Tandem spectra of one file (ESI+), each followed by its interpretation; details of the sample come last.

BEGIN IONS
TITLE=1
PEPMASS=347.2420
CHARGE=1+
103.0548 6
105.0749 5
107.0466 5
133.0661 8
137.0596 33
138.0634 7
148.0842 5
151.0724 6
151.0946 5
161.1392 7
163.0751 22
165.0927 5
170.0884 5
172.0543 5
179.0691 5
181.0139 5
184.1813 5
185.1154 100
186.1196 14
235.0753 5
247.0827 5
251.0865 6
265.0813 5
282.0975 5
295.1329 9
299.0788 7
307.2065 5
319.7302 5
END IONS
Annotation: Composition C16H36NaO6+; not identified further. Class: Organooxygen compounds. (p = 0.98). Retention 2.9 min.
Peak formulas, by exact mass: 103.0548 C8H7+; 151.0946 C6H15O4+

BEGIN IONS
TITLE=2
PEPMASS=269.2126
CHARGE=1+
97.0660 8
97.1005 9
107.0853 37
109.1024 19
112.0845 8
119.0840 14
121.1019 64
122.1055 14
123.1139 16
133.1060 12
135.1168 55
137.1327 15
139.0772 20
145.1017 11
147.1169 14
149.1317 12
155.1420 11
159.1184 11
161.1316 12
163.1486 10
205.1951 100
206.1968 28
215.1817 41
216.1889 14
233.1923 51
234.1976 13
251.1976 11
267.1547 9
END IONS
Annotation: Composition C16H29O3+; not identified further. (p = 0.98). Retention 6.0 min.
Peak formulas, by exact mass: 97.0660 C6H9O+; 97.1005 C7H13+; 107.0853 C8H11+; 109.1024 C8H13+; 119.0840 C9H11+; 121.1019 C9H13+; 135.1168 C10H15+; 137.1327 C10H17+; 145.1017 C11H13+; 147.1169 C11H15+; 149.1317 C11H17+; 155.1420 C10H19O+; 163.1486 C12H19+; 205.1951 C15H25+ (CH2O2 + H2O lost); 251.1976 C16H27O2+ (H2O lost)

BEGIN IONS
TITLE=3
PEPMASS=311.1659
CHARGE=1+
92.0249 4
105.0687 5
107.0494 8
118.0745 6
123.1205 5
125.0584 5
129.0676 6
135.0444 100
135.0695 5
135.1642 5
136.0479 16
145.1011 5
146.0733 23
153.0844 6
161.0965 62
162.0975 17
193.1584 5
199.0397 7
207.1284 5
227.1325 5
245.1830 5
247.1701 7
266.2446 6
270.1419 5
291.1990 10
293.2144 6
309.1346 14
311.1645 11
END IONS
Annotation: Best structure, with high confidence: Avobenzone, COc1ccc(C(=O)CC(=O)c2ccc(C(C)(C)C)cc2)cc1 (C20H22O3, [M+H]+). Class: Linear 1,3-diarylpropanoids. (p = 0.96). Retention 6.0 min.
Structure candidates for C20H22O3 [M+H]+, most likely first: Avobenzone, COc1ccc(C(=O)CC(=O)c2ccc(C(C)(C)C)cc2)cc1, p=96%; none of these, p=4%
Peak formulas, by exact mass: 105.0687 C8H9+; 107.0494 C7H7O+; 125.0584 C7H9O2+; 129.0676 C10H9+; 135.0444 C8H7O2+ methylenedioxybenzyl or methoxybenzoyl; 145.1011 C11H13+; 161.0965 C11H13O+; 199.0397 C12H7O3+; 311.1645 C20H23O3+ (precursor)

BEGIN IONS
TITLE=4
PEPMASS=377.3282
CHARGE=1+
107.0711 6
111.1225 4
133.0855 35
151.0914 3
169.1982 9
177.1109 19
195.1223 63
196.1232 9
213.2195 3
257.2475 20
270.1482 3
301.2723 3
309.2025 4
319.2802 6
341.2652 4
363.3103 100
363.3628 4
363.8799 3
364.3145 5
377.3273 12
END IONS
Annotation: Ion C21H45O5+, likely [M+H]+ of C21H44O5; structure open. Class: Organooxygen compounds. (p = 0.98). Retention 6.7 min.
Structure candidates for C21H44O5 [M+H]+, most likely first: 2-[2-[2-(2-tridecoxyethoxy)ethoxy]ethoxy]ethanol, CCCCCCCCCCCCCOCCOCCOCCOCCO, p=30%; none of these, p=70%
Peak formulas, by exact mass: 107.0711 C4H11O3+; 195.1223 C8H19O5+; 257.2475 C16H33O2+; 319.2802 C18H39O4+ (C3H6O lost); 363.3103 C20H43O5+ (CH2 lost); 377.3273 C21H45O5+ (precursor)

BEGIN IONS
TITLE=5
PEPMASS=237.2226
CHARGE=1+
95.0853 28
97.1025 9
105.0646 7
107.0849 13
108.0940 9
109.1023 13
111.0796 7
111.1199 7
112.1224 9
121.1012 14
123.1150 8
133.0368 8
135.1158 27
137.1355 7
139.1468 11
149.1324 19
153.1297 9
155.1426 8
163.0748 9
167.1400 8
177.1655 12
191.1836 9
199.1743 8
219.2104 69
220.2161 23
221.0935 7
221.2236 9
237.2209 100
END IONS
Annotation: Composition C16H29O+; not identified further. (p = 0.99). Retention 7.2 min.
Peak formulas, by exact mass: 95.0853 C7H11+; 97.1025 C7H13+; 107.0849 C8H11+; 109.1023 C8H13+; 111.0796 C7H11O+; 121.1012 C9H13+; 123.1150 C9H15+; 135.1158 C10H15+; 139.1468 C10H19+ (C6H10O lost); 149.1324 C11H17+ (C5H12O lost); 155.1426 C10H19O+ (C6H10 lost); 219.2104 C16H27+ (H2O lost); 237.2209 C16H29O+ (precursor)

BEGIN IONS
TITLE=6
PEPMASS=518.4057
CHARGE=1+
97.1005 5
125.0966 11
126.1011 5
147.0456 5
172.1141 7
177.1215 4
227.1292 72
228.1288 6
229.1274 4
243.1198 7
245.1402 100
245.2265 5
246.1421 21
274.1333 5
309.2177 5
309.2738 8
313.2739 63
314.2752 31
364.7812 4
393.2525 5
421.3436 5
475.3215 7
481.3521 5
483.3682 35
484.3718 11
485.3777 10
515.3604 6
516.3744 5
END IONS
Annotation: Composition C28H56NO7+; not identified further. Class: Glycerolipids. (p = 1.00). Retention 7.8 min.
Peak formulas, by exact mass: 97.1005 C7H13+; 125.0966 C8H13O+; 243.1198 C12H19O5+; 245.2265 C18H29+; 309.2738 C20H37O2+; 313.2739 C19H37O3+; 483.3682 C28H51O6+ (H2O + NH3 lost)

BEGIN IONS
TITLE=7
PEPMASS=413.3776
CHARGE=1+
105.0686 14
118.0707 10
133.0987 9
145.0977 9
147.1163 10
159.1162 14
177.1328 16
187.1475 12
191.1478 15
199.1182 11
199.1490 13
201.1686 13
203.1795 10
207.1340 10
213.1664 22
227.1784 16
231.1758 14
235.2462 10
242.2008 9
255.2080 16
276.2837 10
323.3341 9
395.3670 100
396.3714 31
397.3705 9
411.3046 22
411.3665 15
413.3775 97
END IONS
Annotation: Composition C29H49O+; not identified further. (p = 0.97). Retention 7.9 min.
Peak formulas, by exact mass: 105.0686 C8H9+; 133.0987 C10H13+; 147.1163 C11H15+; 159.1162 C12H15+; 187.1475 C14H19+; 199.1490 C15H19+; 203.1795 C15H23+; 227.1784 C17H23+; 231.1758 C16H23O+; 255.2080 C19H27+; 395.3670 C29H47+ (H2O lost); 413.3775 C29H49O+ (precursor)

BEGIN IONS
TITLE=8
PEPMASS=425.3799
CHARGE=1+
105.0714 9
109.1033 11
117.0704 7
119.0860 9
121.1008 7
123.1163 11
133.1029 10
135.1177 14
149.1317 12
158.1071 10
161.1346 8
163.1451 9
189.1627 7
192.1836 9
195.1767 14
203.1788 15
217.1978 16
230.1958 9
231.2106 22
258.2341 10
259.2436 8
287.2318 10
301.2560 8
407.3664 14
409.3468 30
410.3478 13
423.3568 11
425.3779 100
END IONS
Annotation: Composition C30H49O+; not identified further. (p = 0.98). Retention 8.8 min.
Peak formulas, by exact mass: 117.0704 C9H9+; 119.0860 C9H11+; 121.1008 C9H13+; 123.1163 C9H15+; 135.1177 C10H15+; 149.1317 C11H17+; 189.1627 C14H21+; 203.1788 C15H23+; 231.2106 C17H27+; 259.2436 C19H31+; 407.3664 C30H47+ (H2O lost); 409.3468 C29H45O+ (CH4 lost); 425.3779 C30H49O+ (precursor)

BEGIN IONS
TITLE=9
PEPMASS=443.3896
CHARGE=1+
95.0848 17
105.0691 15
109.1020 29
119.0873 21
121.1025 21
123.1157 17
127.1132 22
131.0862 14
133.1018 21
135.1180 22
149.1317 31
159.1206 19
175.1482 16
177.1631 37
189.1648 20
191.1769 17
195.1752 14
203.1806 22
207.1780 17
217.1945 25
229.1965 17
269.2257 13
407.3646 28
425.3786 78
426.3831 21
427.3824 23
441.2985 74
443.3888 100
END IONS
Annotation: Composition C30H51O2+; not identified further. (p = 0.98). Retention 8.8 min.
Peak formulas, by exact mass: 95.0848 C7H11+; 105.0691 C8H9+; 109.1020 C8H13+; 123.1157 C9H15+; 131.0862 C10H11+; 133.1018 C10H13+; 149.1317 C11H17+; 175.1482 C13H19+; 177.1631 C13H21+; 189.1648 C14H21+; 191.1769 C14H23+; 195.1752 C13H23O+; 203.1806 C15H23+; 217.1945 C16H25+; 229.1965 C17H25+; 269.2257 C20H29+; 407.3646 C30H47+ (2 H2O lost); 425.3786 C30H49O+ (H2O lost); 443.3888 C30H51O2+ (precursor)

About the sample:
Species: Homo sapiens
Mass spectrometer: maXis
Study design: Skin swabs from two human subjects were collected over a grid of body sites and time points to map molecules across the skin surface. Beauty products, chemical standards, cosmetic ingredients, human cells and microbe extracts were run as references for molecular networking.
Material: skin swab
Data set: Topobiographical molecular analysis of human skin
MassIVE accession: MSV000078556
